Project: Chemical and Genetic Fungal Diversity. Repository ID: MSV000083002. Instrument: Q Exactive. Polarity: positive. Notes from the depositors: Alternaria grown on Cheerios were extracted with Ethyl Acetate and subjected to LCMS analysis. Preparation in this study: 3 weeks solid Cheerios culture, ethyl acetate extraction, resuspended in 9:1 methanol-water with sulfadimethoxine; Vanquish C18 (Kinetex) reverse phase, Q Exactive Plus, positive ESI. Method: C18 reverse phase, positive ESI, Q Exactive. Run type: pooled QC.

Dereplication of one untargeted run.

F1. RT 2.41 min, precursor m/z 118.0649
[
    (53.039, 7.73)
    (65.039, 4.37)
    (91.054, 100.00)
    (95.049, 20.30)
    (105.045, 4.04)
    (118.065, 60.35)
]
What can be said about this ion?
Peaks explained: 91.054 C7H7+, 65.039 C5H5+, 53.039 C4H5+. Composition C8H8N+; not identified further.

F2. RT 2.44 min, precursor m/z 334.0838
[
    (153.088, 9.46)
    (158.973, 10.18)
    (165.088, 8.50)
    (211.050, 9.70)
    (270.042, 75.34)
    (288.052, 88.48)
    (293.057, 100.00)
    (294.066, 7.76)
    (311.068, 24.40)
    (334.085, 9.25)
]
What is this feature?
Unassigned.

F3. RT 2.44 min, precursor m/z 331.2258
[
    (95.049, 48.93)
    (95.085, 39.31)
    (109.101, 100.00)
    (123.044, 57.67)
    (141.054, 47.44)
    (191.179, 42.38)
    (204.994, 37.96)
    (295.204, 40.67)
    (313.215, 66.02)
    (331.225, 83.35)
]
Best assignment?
Assigned ions: 313.215 C21H29O2+, 109.101 C8H13+. Composition C21H31O3+; not identified further. Likely class: Prenol lipids.

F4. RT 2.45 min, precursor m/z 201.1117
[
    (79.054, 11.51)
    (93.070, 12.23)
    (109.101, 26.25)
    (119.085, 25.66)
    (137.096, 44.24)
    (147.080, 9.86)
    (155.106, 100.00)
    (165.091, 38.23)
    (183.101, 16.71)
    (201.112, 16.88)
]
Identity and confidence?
Ion C10H17O4+, likely [M+H]+ of C10H16O4; structure open.

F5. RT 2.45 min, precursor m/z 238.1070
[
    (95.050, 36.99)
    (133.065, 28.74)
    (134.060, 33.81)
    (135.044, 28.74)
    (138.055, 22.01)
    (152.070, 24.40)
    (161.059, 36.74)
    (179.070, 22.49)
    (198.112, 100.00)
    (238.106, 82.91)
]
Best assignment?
Main product ions: 161.059 C10H9O2+, 134.060 C8H8NO+, 133.065 C9H9O+. Composition C12H16NO4+; not identified further.

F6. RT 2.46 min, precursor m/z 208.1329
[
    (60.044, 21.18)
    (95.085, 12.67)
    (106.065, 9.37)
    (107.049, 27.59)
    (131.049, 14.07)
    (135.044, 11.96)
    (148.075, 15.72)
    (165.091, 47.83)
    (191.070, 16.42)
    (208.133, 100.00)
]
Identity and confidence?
Fragments: 165.091 C10H13O2+, 107.049 C7H7O+. Composition C12H18NO2+; not identified further.

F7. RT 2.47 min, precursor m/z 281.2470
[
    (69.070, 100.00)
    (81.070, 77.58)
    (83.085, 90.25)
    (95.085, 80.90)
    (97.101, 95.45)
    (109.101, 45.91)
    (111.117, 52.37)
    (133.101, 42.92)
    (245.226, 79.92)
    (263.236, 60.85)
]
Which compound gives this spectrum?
Assigned ions: 245.226 C18H29+, 97.101 C7H13+, 95.085 C7H11+, 83.085 C6H11+, 81.070 C6H9+, 69.070 C5H9+. Composition C18H33O2+; not identified further. Likely class: Fatty Acyls.

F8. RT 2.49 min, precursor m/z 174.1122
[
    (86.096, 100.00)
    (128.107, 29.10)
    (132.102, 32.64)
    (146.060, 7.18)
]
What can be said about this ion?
Neutral losses: C2H2O (ketene) to 132.102, CH2O2 (formic acid (or H2O + CO)) to 128.107. Diagnostic: 86.096 leucine/isoleucine immonium. Putatively N-acetyl-l-leucine (C8H15NO3, [M+H]+): CC(=O)NC(CC(C)C)C(=O)O Stereochemistry is not determined. (Organic acids and derivatives > Carboxylic acids and derivatives)
